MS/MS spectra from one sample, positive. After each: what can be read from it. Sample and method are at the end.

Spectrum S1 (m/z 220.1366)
(55.0548,13) [C4H7+], (61.0111,24) [C2H5S+], (67.0546,7) [C5H7+], (69.0340,6) [C4H5O+], (69.0702,4), (79.0544,4), (81.0700,8) [C6H9+], (83.0857,21) [C6H11+], (97.1013,72) [C7H13+], (107.0856,11) [C8H11+], (115.0577,8) [C6H11S+], (125.0962,100) [C8H13O+], (126.0994,5), (143.1068,26) [C8H15O2+], (203.1102,83) [C10H19O2S+], (204.1141,6)
Which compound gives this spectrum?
The ion is C10H22NO2S+. Class: Lactones. (p = 0.96). Observed at 197 s.

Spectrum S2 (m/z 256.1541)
(67.0546,4), (69.0340,4) [C4H5O+], (69.0701,4) [C5H9+], (71.0495,4) [C4H7O+], (76.0395,42) [C2H6NO2+], (79.0546,6) [C6H7+], (81.0700,27) [C6H9+], (86.0967,5) [C5H12N+], (93.0698,25) [C7H9+], (95.0854,49) [C7H11+], (105.0700,14) [C8H9+], (107.0856,17) [C8H11+], (110.0718,5), (119.0858,19) [C9H11+], (121.1012,68) [C9H13+], (123.0805,15) [C8H11O+], (135.1170,28) [C10H15+], (139.1117,27) [C9H15O+], (143.0858,4) [C11H11+], (145.1012,65) [C11H13+], (163.1117,100) [C11H15O+], (164.1161,4), (181.1225,61) [C11H17O2+], (210.1490,14) [C12H20NO2+], (211.1491,4), (238.1450,4) [C13H20NO3+], (239.1804,12), (256.1548,39) [C13H22NO4+ precursor]
What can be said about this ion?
The ion is C13H22NO4+. Class: Carboxylic acids and derivatives. (p = 1.00). Observed at 192 s.

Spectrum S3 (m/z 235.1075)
(115.0540,5) [C9H7+], (117.0573,5), (150.0915,95) [C9H12NO+], (178.0863,100) [C10H12NO2+], (179.0891,5), (189.1024,90) [C11H13N2O+], (235.1082,40) [C12H15N2O3+ precursor]
Annotation?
Ion C12H15N2O3+, likely [M+H]+ of C12H14N2O3; structure open. (p = 0.98). Observed at 229 s.
Candidates for C12H14N2O3 [M+H]+, with the chance of each: C=CCCc1ccc(C(=O)NCC(=O)O)nc1 (in silico), p=0.15; other, p=0.85

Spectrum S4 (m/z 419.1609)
(70.0653,1) [C4H8N+], (86.0965,1) [C5H12N+], (289.0979,10) [C13H18N2NaO2S+], (294.1356,2) [C12H24NO5S+], (295.1389,1), (299.0826,1) [C14H16N2NaO2S+], (301.1196,1), (317.0928,2) [C14H18N2NaO3S+], (345.0880,4) [C15H18N2NaO4S+], (347.1744,1), (401.1506,4) [C19H26N2NaO4S+], (419.1611,100) [C19H28N2NaO5S+ precursor]
Which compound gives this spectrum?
Ion C19H28N2NaO5S+, likely [M+Na]+ of C19H28N2O5S; structure open. (p = 0.94). Observed at 232 s.
Candidates for C19H28N2O5S [M+Na]+, with the chance of each: CC(C)(CO)C(O)C(=O)NCCC(=O)NCCSC(=O)Cc1ccccc1 (in silico), p=0.21; other, p=0.79

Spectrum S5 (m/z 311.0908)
(86.0966,3), (107.0492,5) [C7H7O+], (210.0682,4), (211.0755,8) [C14H11O2+], (219.0802,4) [C16H11O+], (231.0806,4) [C17H11O+], (237.0908,5) [C16H13O2+], (247.0754,100) [C17H11O2+], (248.0786,8), (249.0909,3), (265.0861,14) [C17H13O3+], (311.0910,83) [C18H15O5+ precursor]
Which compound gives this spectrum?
Ion C18H15O5+, likely [M+H]+ of C18H14O5; structure open. (p = 0.97). Observed at 191 s.

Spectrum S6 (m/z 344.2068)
(60.0812,20) [C3H10N+], (70.0655,10) [C4H8N+], (72.0811,19) [C4H10N+], (84.0809,9) [C5H10N+], (85.0285,94) [C4H5O2+], (86.0965,42) [C5H12N+], (93.0700,3), (95.0855,65) [C7H11+], (109.1012,9) [C8H13+], (119.0855,15) [C9H11+], (120.0806,6) [C8H10N+], (129.1023,5), (136.0763,3), (137.0963,34) [C9H13O+], (144.1018,9) [C7H14NO2+], (147.0803,10) [C10H11O+], (155.1065,14) [C9H15O2+], (165.0911,27) [C10H13O2+], (183.1013,6) [C10H15O3+], (185.1648,15), (201.1114,5) [C10H17O4+], (213.1602,6), (239.1279,41) [C13H19O4+], (267.1230,8) [C14H19O5+], (285.1335,17) [C14H21O6+], (344.2070,100) [C17H30NO6+ precursor]
Identity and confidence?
CAR 10:2;O2, C17H29NO6, [M+H]+; acylcarnitine by its class-specific fragments. Observed at 177 s.

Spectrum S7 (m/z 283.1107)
(55.0184,4), (72.0447,16) [C3H6NO+], (78.0374,12) [C2H8NS+], (102.0372,19) [C4H8NS+], (107.0492,83) [C7H7O+], (108.0527,4), (114.0376,10) [C5H8NS+], (120.0477,8) [C4H10NOS+], (131.0637,13) [C5H11N2S+], (132.0479,16) [C5H10NOS+], (136.0757,55) [C8H10NO+], (149.0745,61) [C5H13N2OS+], (152.0708,4) [C8H10NO2+], (164.0707,28) [C9H10NO2+], (206.0813,100) [C11H12NO3+], (207.0847,6), (261.0420,13), (283.1110,29) [C13H19N2O3S+ precursor]
Best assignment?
Ion C13H19N2O3S+, likely [M+H]+ of C13H18N2O3S; structure open. (p = 1.00). Observed at 194 s.
Candidates for C13H18N2O3S [M+H]+, with the chance of each: O=C(CCN=C(O)Cc1ccc(O)cc1)NCCS (in silico), p=0.12; other, p=0.88

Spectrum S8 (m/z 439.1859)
(70.0654,15) [C4H8N+], (72.0811,74) [C4H10N+], (84.0809,9) [C5H10N+], (86.0966,26) [C5H12N+], (98.0601,4), (110.0712,9), (120.0808,13) [C8H10N+], (136.0752,6) [C8H10NO+], (147.0441,23) [C9H7O2+], (201.0545,100) [C12H9O3+], (202.0588,7), (204.1021,22) [C12H14NO2+], (206.1179,8) [C12H16NO2+], (256.0606,67) [C14H10NO4+], (291.0644,11) [C18H11O4+], (292.2032,9), (294.2160,3), (297.1121,3), (298.1073,24) [C17H16NO4+], (315.1331,7) [C17H19N2O4+], (323.0913,60) [C19H15O5+], (324.0956,8), (422.1598,48) [C24H24NO6+], (423.1624,7), (439.1873,76) [C24H27N2O6+ precursor]
What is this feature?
Ion formula probably C24H27N2O6+. (p = 0.88). Observed at 176 s.

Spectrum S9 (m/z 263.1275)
(55.0183,26) [C3H3O+], (70.0655,10), (79.0544,28) [C6H7+], (81.0700,15) [C6H9+], (83.0858,18) [C6H11+], (91.0542,29) [C7H7+], (93.0699,54) [C7H9+], (95.0857,11) [C7H11+], (105.0334,11) [C7H5O+], (105.0696,11) [C8H9+], (107.0494,19) [C7H7O+], (109.0647,16) [C7H9O+], (111.0804,42) [C7H11O+], (116.0707,13), (120.0808,11), (123.0437,14) [C7H7O2+], (125.0597,32) [C7H9O2+], (127.0753,47) [C7H11O2+], (133.0650,12) [C9H9O+], (135.0806,12) [C9H11O+], (137.0599,21) [C8H9O2+], (139.0754,100) [C8H11O2+], (141.0911,12) [C8H13O2+], (171.1167,10) [C13H15+], (179.0704,10) [C10H11O3+], (217.1227,45) [C14H17O2+], (245.1165,24) [C15H17O3+], (263.1268,32) [C15H19O4+ precursor]
What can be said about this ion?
Level 4: C15H19O4+. Observed at 206 s.

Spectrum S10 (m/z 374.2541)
(57.0339,4) [C3H5O+], (60.0812,15) [C3H10N+], (67.0545,4) [C5H7+], (69.0702,10) [C5H9+], (70.0653,4) [C4H8N+], (71.0493,3) [C4H7O+], (72.0810,4) [C4H10N+], (79.0542,5) [C6H7+], (81.0699,4) [C6H9+], (85.0285,27) [C4H5O2+], (86.0965,11) [C5H12N+], (93.0700,12) [C7H9+], (95.0856,6) [C7H11+], (97.0647,9) [C6H9O+], (107.0855,12) [C8H11+], (109.1011,4) [C8H13+], (113.0959,5) [C7H13O+], (127.1117,7) [C8H15O+], (135.1169,49) [C10H15+], (144.1019,7) [C7H14NO2+], (149.1328,6) [C11H17+], (153.1275,19) [C10H17O+], (171.1384,6) [C10H19O2+], (213.0759,3), (213.1486,4) [C12H21O3+], (297.1693,16) [C16H25O5+], (357.1383,3), (374.2542,100) [C19H36NO6+ precursor]
Which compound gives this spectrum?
Fragments are those of a acylcarnitine. Mass fits CAR 12:1;O2, C19H35NO6, as [M+H]+. Observed at 213 s.

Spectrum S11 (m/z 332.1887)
(67.0545,10) [C5H7+], (81.0700,28) [C6H9+], (91.0543,6) [C7H7+], (93.0699,20) [C7H9+], (95.0856,30) [C7H11+], (107.0492,6) [C7H7O+], (107.0857,19) [C8H11+], (109.1014,9) [C8H13+], (119.0858,6) [C9H11+], (121.0650,23) [C8H9O+], (131.0855,13) [C10H11+], (135.0803,15) [C9H11O+], (147.1171,6) [C11H15+], (149.1330,26) [C11H17+], (159.1169,13) [C12H15+], (173.1325,69) [C13H17+], (177.1277,10) [C12H17O+], (183.1168,11) [C14H15+], (191.1430,33) [C13H19O+], (195.1380,5) [C12H19O2+], (201.1274,37) [C14H17O+], (209.1536,24) [C13H21O2+], (219.1382,100) [C14H19O2+], (237.1488,59) [C14H21O3+], (251.1082,8), (255.1593,85) [C14H23O4+], (315.1607,31), (332.1880,6) [C16H30NO4S+ precursor]
Which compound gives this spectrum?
The ion is C16H30NO4S+. (p = 0.90). Observed at 228 s.

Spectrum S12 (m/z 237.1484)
(135.0804,68) [C9H11O+], (159.1169,4), (177.1273,8) [C12H17O+], (181.0860,100) [C10H13O3+], (182.0897,4), (191.1430,4) [C13H19O+], (237.1484,20) [C14H21O3+ precursor]
Identity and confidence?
The ion is C14H21O3+. (p = 1.00). Observed at 235 s.

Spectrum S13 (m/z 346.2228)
(60.0811,24) [C3H10N+], (67.0545,7) [C5H7+], (69.0702,10) [C5H9+], (70.0654,32) [C4H8N+], (72.0810,25) [C4H10N+], (81.0698,6) [C6H9+], (84.0810,26) [C5H10N+], (85.0285,100) [C4H5O2+], (86.0966,42) [C5H12N+], (91.0539,5) [C7H7+], (116.0710,8) [C5H10NO2+], (120.0810,21) [C8H10N+], (121.0647,42) [C8H9O+], (126.0221,28), (129.1023,5), (133.1018,6) [C10H13+], (139.1118,32) [C9H15O+], (157.1230,8) [C9H17O2+], (177.1282,6) [C12H17O+], (179.1066,43) [C11H15O2+], (192.0332,6), (221.1537,24) [C14H21O2+], (241.1432,55) [C13H21O4+], (242.1470,5), (273.0869,9), (287.1497,10) [C14H23O6+], (311.1052,5), (346.2225,98) [C17H32NO6+ precursor]
What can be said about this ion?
Lipid: CAR 10:1;O2 (C17H31NO6, [M+H]+). Observed at 185 s.

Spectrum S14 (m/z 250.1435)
(55.0546,3), (76.0396,15) [C2H6NO2+], (91.0545,17) [C7H7+], (105.0701,16) [C8H9+], (107.0855,3), (119.0856,7) [C9H11+], (131.0856,11) [C10H11+], (133.1011,100) [C10H13+], (134.1046,5), (147.1170,75) [C11H15+], (175.1117,35) [C12H15O+], (204.1383,26) [C13H18NO+], (221.8830,3), (250.1447,33) [C14H20NO3+ precursor]
What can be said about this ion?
The ion is C14H20NO3+. Class: Carboxylic acids and derivatives. (p = 1.00). Observed at 183 s.

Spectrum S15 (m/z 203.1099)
(55.0184,3), (55.0547,41) [C4H7+], (61.0111,33) [C2H5S+], (67.0546,8) [C5H7+], (69.0338,8) [C4H5O+], (69.0702,8) [C5H9+], (73.0287,5) [C3H5O2+], (79.0544,6) [C6H7+], (81.0701,9) [C6H9+], (83.0857,41) [C6H11+], (97.1012,100) [C7H13+], (98.1045,3), (107.0856,15) [C8H11+], (115.0577,8) [C6H11S+], (125.0962,56) [C8H13O+], (143.1068,8) [C8H15O2+], (203.1095,3) [C10H19O2S+ precursor]
What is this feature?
The ion is C10H19O2S+. (p = 0.98). Observed at 197 s.

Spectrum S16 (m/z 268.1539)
(67.0546,8) [C5H7+], (76.0396,38) [C2H6NO2+], (79.0545,5) [C6H7+], (81.0701,8) [C6H9+], (84.0811,4), (86.0964,4) [C5H12N+], (91.0541,18) [C7H7+], (93.0699,17) [C7H9+], (105.0700,26) [C8H9+], (109.0648,9) [C7H9O+], (110.0712,3), (119.0857,13) [C9H11+], (120.0810,3), (131.0852,13) [C10H11+], (133.1013,100) [C10H13+], (147.1169,66) [C11H15+], (148.1203,3), (149.0963,4) [C10H13O+], (151.1119,77) [C10H15O+], (152.1148,4), (157.1018,4) [C12H13+], (175.1120,27) [C12H15O+], (193.1227,12) [C12H17O2+], (204.1384,14) [C13H18NO+], (222.1492,15) [C13H20NO2+], (250.1434,16) [C14H20NO3+], (268.1537,23) [C14H22NO4+ precursor]
Best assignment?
Ion C14H22NO4+, likely [M+H]+ of C14H21NO4; structure open. Class: Carboxylic acids and derivatives. (p = 0.89). Observed at 182 s.
Candidates for C14H21NO4 [M+H]+, with the chance of each: CCC=CCC1C(=O)CCC1CC(=O)NCC(=O)O (in silico), p=0.20; other, p=0.80

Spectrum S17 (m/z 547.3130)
(70.0655,9) [C4H8N+], (72.0810,10) [C4H10N+], (86.0965,46) [C5H12N+], (89.0599,3), (108.0113,10), (110.0711,6) [C5H8N3+], (116.0708,23) [C5H10NO2+], (120.0811,6) [C8H10N+], (166.0538,3), (178.0863,100) [C10H12NO2+], (178.1216,17) [C9H14N4+•], (179.0903,3), (229.1551,12) [C11H21N2O3+], (238.0746,25) [C14H10N2O2+•], (239.0768,6), (291.1706,38) [C16H23N2O3+], (291.2034,4) [C12H27N4O4+], (319.1661,30) [C17H23N2O4+], (319.2010,3)
Annotation?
Ion C28H43N4O7+, likely [M+H]+ of C28H42N4O7; structure open. (p = 0.92). Observed at 213 s.

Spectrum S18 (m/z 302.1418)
(70.0654,8), (81.0700,8) [C6H9+], (85.0286,8) [C4H5O2+], (86.0966,11), (91.0543,16) [C7H7+], (95.0492,9) [C6H7O+], (105.0699,18) [C8H9+], (107.0491,21) [C7H7O+], (117.0699,12) [C9H9+], (119.0856,49) [C9H11+], (121.0288,9) [C7H5O2+], (123.0438,8) [C7H7O2+], (129.0702,14) [C10H9+], (131.0855,7) [C10H11+], (133.1012,24) [C10H13+], (143.0855,28) [C11H11+], (145.0647,15) [C10H9O+], (147.0804,50) [C10H11O+], (161.0962,100) [C11H13O+], (165.0915,10) [C10H13O2+], (171.0800,15) [C12H11O+], (179.1069,25) [C11H15O2+], (180.1016,21) [C10H14NO2+], (189.0911,81) [C12H13O2+], (207.1019,54) [C12H15O3+], (225.1121,34) [C12H17O4+], (285.1160,35) [C14H21O4S+], (302.1405,10) [C14H24NO4S+ precursor]
What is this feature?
The ion is C14H24NO4S+. (p = 0.92). Observed at 183 s.

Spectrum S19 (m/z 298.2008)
(60.0811,10) [C3H10N+], (84.0809,3), (85.0285,100) [C4H5O2+], (86.0966,10) [C5H12N+], (95.0856,4) [C7H11+], (105.0699,4), (107.0490,9) [C7H7O+], (109.1014,29) [C8H13+], (121.0651,3), (133.0650,20) [C9H9O+], (134.0687,4), (137.0958,3), (167.0821,4), (239.1284,16) [C13H19O4+], (275.0568,26), (298.2003,38) [C16H28NO4+ precursor]
Which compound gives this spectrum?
Level 3: CAR 9:2 | C16H27NO4 | [M+H]+. Observed at 215 s.

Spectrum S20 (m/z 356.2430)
(60.0811,28) [C3H10N+], (69.0705,5) [C5H9+], (70.0656,34) [C4H8N+], (72.0810,29) [C4H10N+], (79.0544,5) [C6H7+], (81.0699,5) [C6H9+], (84.0809,27) [C5H10N+], (85.0285,100) [C4H5O2+], (86.0965,68) [C5H12N+], (93.0699,10) [C7H9+], (107.0860,5) [C8H11+], (110.0712,37), (114.0660,31), (120.0812,8) [C8H10N+], (129.1026,6), (130.0864,5) [C6H12NO2+], (133.1017,7) [C10H13+], (134.0976,5), (135.1167,50) [C10H15+], (149.1328,10) [C11H17+], (159.1174,6) [C12H15+], (177.1273,17) [C12H17O+], (231.1379,8), (249.1479,7), (252.0323,7), (276.1244,5), (279.1603,7) [C16H23O4+], (356.2437,94) [C19H34NO5+ precursor]
Best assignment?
Fragments are those of a acylcarnitine. Mass fits CAR 12:2;O, C19H33NO5, as [M+H]+. Observed at 194 s.

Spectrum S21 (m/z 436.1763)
(70.0653,4) [C4H8N+], (72.0812,9) [C4H10N+], (81.0697,3), (86.0967,16) [C5H12N+], (110.0715,4), (124.0392,11) [C6H6NO2+], (148.0038,100), (151.0756,4) [C9H11O2+], (311.1620,14) [C18H24NaO3+], (436.1767,24) [C20H31NNaO6S+ precursor]
Which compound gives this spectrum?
Ion C20H31NNaO6S+, likely [M+Na]+ of C20H31NO6S; structure open. This ion alone may not settle the call. (p = 0.92). Observed at 238 s.

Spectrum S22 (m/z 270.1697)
(69.0704,6) [C5H9+], (70.0654,13) [C4H8N+], (72.0812,5) [C4H10N+], (76.0395,100) [C2H6NO2+], (79.0543,16) [C6H7+], (81.0701,14) [C6H9+], (82.0652,7) [C5H8N+], (84.0809,7) [C5H10N+], (86.0964,15) [C5H12N+], (93.0702,33) [C7H9+], (95.0856,13) [C7H11+], (97.0647,6) [C6H9O+], (107.0855,26) [C8H11+], (110.0712,16), (119.0854,5) [C9H11+], (121.1011,6) [C9H13+], (133.1013,25) [C10H13+], (135.1168,57) [C10H15+], (149.1325,42) [C11H17+], (151.1119,19) [C10H15O+], (153.1276,35) [C10H17O+], (159.1161,6) [C12H15+], (177.1275,55) [C12H17O+], (195.1381,12) [C12H19O2+], (206.1548,15) [C13H20NO+], (224.1647,7) [C13H22NO2+], (252.1601,19) [C14H22NO3+], (270.1696,24) [C14H24NO4+ precursor]
Identity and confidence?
The ion is C14H24NO4+. Class: Carboxylic acids and derivatives. (p = 1.00). Observed at 178 s.
Candidates for C14H23NO4 [M+H]+, with the chance of each: CCCCCC1C(=O)CCC1CC(=O)NCC(=O)O (in silico), p=0.12; other, p=0.88

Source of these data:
Source: Mus musculus
MS platform: Q Exactive
Extract: methanol-water (1:1)
Method: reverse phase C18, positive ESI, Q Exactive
Study: ABX 3D Mouse Plates 1-16
Keywords: 3DMouse
